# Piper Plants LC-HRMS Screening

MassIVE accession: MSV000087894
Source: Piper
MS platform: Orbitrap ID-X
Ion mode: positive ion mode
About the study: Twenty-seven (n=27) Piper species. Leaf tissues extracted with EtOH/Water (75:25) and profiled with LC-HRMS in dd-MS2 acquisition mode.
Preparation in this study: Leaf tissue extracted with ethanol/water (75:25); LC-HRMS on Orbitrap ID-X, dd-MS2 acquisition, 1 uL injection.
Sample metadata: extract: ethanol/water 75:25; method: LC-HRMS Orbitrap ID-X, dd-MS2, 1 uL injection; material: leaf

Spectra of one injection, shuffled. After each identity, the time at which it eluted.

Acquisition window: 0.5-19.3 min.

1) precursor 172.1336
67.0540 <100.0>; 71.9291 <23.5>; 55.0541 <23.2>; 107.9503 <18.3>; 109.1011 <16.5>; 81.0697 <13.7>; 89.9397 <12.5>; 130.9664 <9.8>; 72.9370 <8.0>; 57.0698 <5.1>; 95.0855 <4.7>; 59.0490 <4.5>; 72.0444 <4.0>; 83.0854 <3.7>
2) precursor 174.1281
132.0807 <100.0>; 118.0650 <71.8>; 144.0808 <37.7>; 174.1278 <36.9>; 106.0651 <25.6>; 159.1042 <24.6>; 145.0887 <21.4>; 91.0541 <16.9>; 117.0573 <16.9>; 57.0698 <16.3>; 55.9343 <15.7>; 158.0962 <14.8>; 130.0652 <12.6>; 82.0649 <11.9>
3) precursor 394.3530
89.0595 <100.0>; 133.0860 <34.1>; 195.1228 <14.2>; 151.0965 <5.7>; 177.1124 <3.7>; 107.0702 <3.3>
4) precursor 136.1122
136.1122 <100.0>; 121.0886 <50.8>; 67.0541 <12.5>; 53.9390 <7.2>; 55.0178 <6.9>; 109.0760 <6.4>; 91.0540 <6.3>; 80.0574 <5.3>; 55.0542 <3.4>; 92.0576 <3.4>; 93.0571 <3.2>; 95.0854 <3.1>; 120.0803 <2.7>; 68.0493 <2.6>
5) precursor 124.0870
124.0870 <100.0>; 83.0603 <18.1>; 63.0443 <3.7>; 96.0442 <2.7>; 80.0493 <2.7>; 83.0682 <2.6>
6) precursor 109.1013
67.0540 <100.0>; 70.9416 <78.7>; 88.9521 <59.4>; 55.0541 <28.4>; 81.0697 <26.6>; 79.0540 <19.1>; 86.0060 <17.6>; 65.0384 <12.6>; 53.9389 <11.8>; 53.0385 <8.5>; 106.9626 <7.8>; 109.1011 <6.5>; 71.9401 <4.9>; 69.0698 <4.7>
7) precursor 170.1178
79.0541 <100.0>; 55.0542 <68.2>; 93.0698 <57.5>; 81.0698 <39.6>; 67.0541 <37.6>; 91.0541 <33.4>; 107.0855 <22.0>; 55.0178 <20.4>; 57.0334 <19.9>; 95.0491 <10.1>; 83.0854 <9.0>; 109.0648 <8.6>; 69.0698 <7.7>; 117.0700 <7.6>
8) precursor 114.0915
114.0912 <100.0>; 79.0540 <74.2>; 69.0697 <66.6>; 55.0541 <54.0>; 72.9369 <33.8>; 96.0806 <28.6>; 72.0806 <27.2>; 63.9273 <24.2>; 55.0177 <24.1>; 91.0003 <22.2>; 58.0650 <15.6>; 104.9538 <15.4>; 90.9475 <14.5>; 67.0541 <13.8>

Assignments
1 (172.1336): The ion is C9H18NO2+. Retention time: 729 s.
Peak assignments: 109.1011 C8H13+ (loss of CH5NO2); 95.0855 C7H11+ (loss of C2H7NO2); 81.0697 C6H9+ (loss of C3H9NO2); 72.0444 C3H6NO+ (loss of C6H12O); 67.0540 C5H7+ (loss of C4H11NO2); 59.0490 C3H7O+ (loss of C6H11NO); 57.0698 C4H9+ (loss of C5H9NO2); 55.0541 C4H7+ (loss of C5H11NO2)
2 (174.1281): C12H15N, seen as [M+H]+. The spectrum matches 2,2,4-Trimethyl-1,2-dihydroquinoline, CC1=CC(C)(C)Nc2ccccc21 (MSI level 2). Compound class: Organoheterocyclic compounds > Quinolines and derivatives. Retention time: 776 s.
Peak assignments: 174.1278 precursor; 159.1042 C11H13N+•; 158.0962 C11H12N+ (loss of CH4); 145.0887 C10H11N+•; 144.0808 C10H10N+ (loss of C2H6); 132.0807 C9H10N+ (loss of C3H6); 130.0652 C9H8N+ (loss of C3H8); 118.0650 C8H8N+ (loss of C4H8); 117.0573 C8H7N+•; 106.0651 C7H8N+ (loss of C5H8); 91.0541 C7H7+ (loss of C5H9N); 57.0698 C4H9+ (loss of C8H7N)
3 (394.3530): Ion C21H48NO5+, likely [M+NH4]+ of C21H44O5; structure open. Class: Organooxygen compounds. Retention time: 867 s.
Peak assignments: 195.1228 C8H19O5+ (loss of C13H29N); 151.0965 C6H15O4+
Possible structures for C21H44O5 [M+NH4]+ (probability): 2-[2-[2-(2-tridecoxyethoxy)ethoxy]ethoxy]ethanol, CCCCCCCCCCCCCOCCOCCOCCOCCO: 13%; 2-[2-[2-(2-tridecan-7-yloxyethoxy)ethoxy]ethoxy]ethanol, CCCCCCC(CCCCCC)OCCOCCOCCOCCO: 6%; CCCCCCCCCCCC(C)OCCOCCOCCOCCO (in silico): 4%; none of these: 77%
4 (136.1122): The ion is C9H14N+. Retention time: 874 s.
Peak assignments: 136.1122 precursor; 121.0886 C8H11N+•; 120.0803 C8H10N+ (loss of CH4); 95.0854 C7H11+ (loss of C2H3N); 91.0540 C7H7+ (loss of C2H7N); 68.0493 C4H6N+ (loss of C5H8); 67.0541 C5H7+ (loss of C4H7N); 55.0542 C4H7+ (loss of C5H7N)
5 (124.0870): The ion is C6H10N3+. Retention time: 841 s.
Peak assignments: 124.0870 precursor; 83.0603 C4H7N2+ (loss of C2H3N); 80.0493 C5H6N+ (loss of CH4N2)
6 (109.1013): The ion is C8H13+. Retention time: 733 s.
Peak assignments: 109.1011 precursor; 81.0697 C6H9+ (loss of C2H4); 79.0540 C6H7+ (loss of C2H6); 69.0698 C5H9+ (loss of C3H4); 67.0540 C5H7+ (loss of C3H6); 65.0384 C5H5+ (loss of C3H8); 55.0541 C4H7+ (loss of C4H6); 53.0385 C4H5+ (loss of C4H8)
7 (170.1178): The ion is C9H16NO2+. Retention time: 809 s.
Peak assignments: 117.0700 C9H9+ (loss of 2 H2O + NH3); 109.0648 C7H9O+ (loss of C2H7NO); 107.0855 C8H11+ (loss of CH5NO2); 95.0491 C6H7O+ (loss of C3H9NO); 93.0698 C7H9+ (loss of C2H7NO2); 91.0541 C7H7+ (loss of C2H9NO2); 83.0854 C6H11+ (loss of C3H5NO2); 81.0698 C6H9+ (loss of C3H7NO2); 79.0541 C6H7+ (loss of C3H9NO2); 69.0698 C5H9+ (loss of C4H7NO2); 67.0541 C5H7+ (loss of C4H9NO2); 57.0334 C3H5O+ (loss of C6H11NO); 55.0542 C4H7+ (loss of C5H9NO2); 55.0178 C3H3O+ (loss of C6H13NO)
8 (114.0915): The ion is C6H12NO+. Retention time: 794 s.
Peak assignments: 114.0912 precursor; 96.0806 C6H10N+ (loss of H2O); 79.0540 C6H7+ (loss of H2O + NH3); 72.0806 C4H10N+ (loss of C2H2O); 69.0697 C5H9+ (loss of CH3NO); 67.0541 C5H7+ (loss of CH5NO); 58.0650 C3H8N+ (loss of C3H4O); 55.0541 C4H7+ (loss of C2H5NO); 55.0177 C3H3O+ (loss of C3H9N)
